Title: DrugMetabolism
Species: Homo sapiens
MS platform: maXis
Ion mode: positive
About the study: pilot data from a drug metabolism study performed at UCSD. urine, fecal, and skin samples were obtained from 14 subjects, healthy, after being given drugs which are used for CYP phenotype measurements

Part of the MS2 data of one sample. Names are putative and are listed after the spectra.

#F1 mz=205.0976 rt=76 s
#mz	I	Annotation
132.081	4	C9H10N+ (loss of C2H3NO2)
144.081	5	C10H10N+ (loss of CH3NO2)
145.091	3
146.060	26	C9H8NO+ (loss of C2H5NO)
147.063	4
159.090	5	C10H11N2+ (loss of CH2O2)
170.059	3
188.070	100	C11H10NO2+ (loss of NH3)
189.076	13
205.096	9	C11H13N2O2+ precursor
#F2 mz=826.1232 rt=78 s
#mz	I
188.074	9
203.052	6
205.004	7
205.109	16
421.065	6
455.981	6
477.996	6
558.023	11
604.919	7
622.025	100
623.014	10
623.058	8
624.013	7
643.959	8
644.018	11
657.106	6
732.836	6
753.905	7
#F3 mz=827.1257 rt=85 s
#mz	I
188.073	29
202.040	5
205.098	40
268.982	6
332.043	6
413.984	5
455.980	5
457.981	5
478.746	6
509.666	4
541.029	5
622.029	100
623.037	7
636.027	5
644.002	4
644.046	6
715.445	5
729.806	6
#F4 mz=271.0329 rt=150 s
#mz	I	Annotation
92.049	4	C6H6N+ from *c1ccc(N)cc1
108.044	11	C6H6NO+ (loss of C3H5N3OS2)
116.028	4	C3H6N3S+ (loss of C6H5NO2S)
156.010	100	C6H6NO2S+ from *S(=O)(=O)c1ccc(N)cc1
157.015	8
177.973	3
271.031	33	C9H11N4O2S2+ precursor
#F5 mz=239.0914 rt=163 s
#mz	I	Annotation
121.833	3
133.062	3
133.083	4
156.908	2
175.074	2
176.946	2
179.070	46	C10H11O3+ (loss of C2H4O2)
180.073	12
193.085	68	C11H13O3+ (loss of CH2O2)
194.056	3
194.090	9
203.066	3
216.041	3
221.082	8	C12H13O4+ (loss of H2O)
222.080	5
239.093	100	C12H15O5+ precursor
#F6 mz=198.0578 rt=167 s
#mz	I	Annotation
91.052	6
120.896	3
150.090	13	C9H12NO+ (loss of OS)
163.045	8
165.040	6
166.031	12	C8H8NOS+ (loss of CH4O)
170.028	3
180.048	85	C9H10NOS+ (loss of H2O)
181.105	4
182.061	3
198.059	100	C9H12NO2S+ precursor
#F7 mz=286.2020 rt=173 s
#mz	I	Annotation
85.027	13	C4H5O2+
86.031	3
119.952	3
144.102	1	C7H14NO2+ (loss of C8H14O2)
149.096	3	C10H13O+ (loss of C5H15NO3)
172.029	3
207.050	4
227.127	14	C12H19O4+ (loss of C3H9N)
235.133	3
239.109	2
252.039	3
266.011	2
277.096	2
279.926	3
283.087	3
284.129	3
286.201	100	C15H28NO4+ precursor
#F8 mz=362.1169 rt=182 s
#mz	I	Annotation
120.079	2	C8H10N+
121.085	1
136.074	1	C8H10NO+
149.071	10	C8H9N2O+
150.091	16	C9H12NO+
151.097	5
166.085	4	C9H12NO2+ (loss of C8H8N2O2S)
168.101	16	C9H14NO2+ (loss of C8H6N2O2S)
169.105	1
195.022	9
214.053	7	C9H12NO3S+ (loss of C8H8N2O)
215.056	1
266.126	1
268.105	1
283.129	1
298.155	15	C17H20N3O2+ (loss of O2S)
299.159	2
362.117	100	C17H20N3O4S+ precursor
#F9 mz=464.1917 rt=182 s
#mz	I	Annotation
137.062	3
167.081	2
203.071	35	C12H11O3+
204.071	7
218.960	3
237.152	2
271.090	2
271.156	2
287.340	2
288.158	100	C17H22NO3+ (loss of C6H8O6)
289.163	19
290.172	6	C17H24NO3+ (loss of C6H6O6)
330.175	2
353.002	3
361.044	2
464.191	40	C23H30NO9+ precursor
#F10 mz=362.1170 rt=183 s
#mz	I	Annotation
120.081	3	C8H10N+
121.085	1
136.074	1	C8H10NO+
149.071	8	C8H9N2O+
150.090	13	C9H12NO+
151.097	6
166.086	5	C9H12NO2+ (loss of C8H8N2O2S)
168.102	14	C9H14NO2+ (loss of C8H6N2O2S)
169.105	2
195.022	7
214.053	8	C9H12NO3S+ (loss of C8H8N2O)
215.060	1
266.128	1
268.102	1
283.132	2
298.156	18	C17H20N3O2+ (loss of O2S)
299.159	2
362.117	100	C17H20N3O4S+ precursor
#F11 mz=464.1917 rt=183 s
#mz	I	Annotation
137.057	6
156.079	5	C11H10N+
175.077	5
201.055	5	C12H9O3+
203.070	65	C12H11O3+
204.077	19
205.076	5
263.984	6
288.159	100	C17H22NO3+ (loss of C6H8O6)
289.168	23
290.166	9
291.097	6
332.139	8
337.843	5
366.039	5
425.167	6
462.055	5
464.195	53	C23H30NO9+ precursor
#F12 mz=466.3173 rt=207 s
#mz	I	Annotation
199.148	22	C15H19+
222.135	11
250.146	12
291.123	14
318.011	11
320.250	21
337.024	11
337.253	45
381.078	11
383.731	13
398.187	11
399.027	11
407.863	11
412.285	100	C26H38NO3+ (loss of 3 H2O)
413.291	48
430.296	30	C26H40NO4+ (loss of 2 H2O)
431.297	15
449.313	13

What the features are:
F1 (205.0976): Ion formula C11H13N2O2+; adduct and structure open.
F2 (826.1232): Unassigned.
F3 (827.1257): No annotation.
F4 (271.0329): Neutral formula C9H10N4O2S2 ([M+H]+); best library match sulfamethizole, SMILES Cc1nnc(NS(=O)(=O)c2ccc(N)cc2)s1.
F5 (239.0914): C12H15O5+; most likely C12H14O5 as [M+H]+. No structure assigned.
Chance of each structure for C12H14O5 [M+H]+: 3-carboxy-4-methyl-5-propylene-2-furanpropanoic acid, CC=Cc1oc(CCC(=O)O)c(C(=O)O)c1C: 0.35; 3,4-dimethyl-5-carboxyethyl-2-furanacrylic acid, Cc1c(C=CC(=O)O)oc(CCC(=O)O)c1C: 0.14; CC1=CC(=O)C(CC(=O)O)(CC(=O)O)C(C)=C1: 0.04; CC1=CC=C(C)C(CC(=O)O)(CC(=O)O)C1=O: 0.03; none of these: 0.44
F6 (198.0578): Best ion formula, uncertain: C9H12NO2S+.
F7 (286.2020): Fragments are those of a acylcarnitine. Mass fits CAR 8:1, C15H27NO4, as [M+H]+.
F8 (362.1169): Level 3: C17H19N3O4S | [M+H]+ | Omeprazole sulfone or isomer | COc1ccc2[nH]c(S(=O)(=O)Cc3ncc(C)c(OC)c3C)nc2c1
F9 (464.1917): C23H30NO9+; most likely C23H29NO9 as [M+H]+. No structure assigned. Likely class: Organooxygen compounds.
Chance of each structure for C23H29NO9 [M+H]+: COc1cc(C=CC=CC(=O)N2CCCCC2)ccc1OC1OC(C(=O)O)C(O)C(O)C1O (in silico): 0.20; none of these: 0.80
F10 (362.1170): [M+H]+ of C17H19N3O4S. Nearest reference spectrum Omeprazole sulfone, COc1ccc2[nH]c(S(=O)(=O)Cc3ncc(C)c(OC)c3C)nc2c1; the fit is partial, so an isomer is as likely.
F11 (464.1917): C23H30NO9+; most likely C23H29NO9 as [M+H]+. No structure assigned.
Chance of each structure for C23H29NO9 [M+H]+: COc1cc(C=CC=CC(=O)N2CCCCC2)ccc1OC1OC(C(=O)O)C(O)C(O)C1O (in silico): 0.20; none of these: 0.80
F12 (466.3173): Ion formula C26H44NO6+; adduct and structure open.
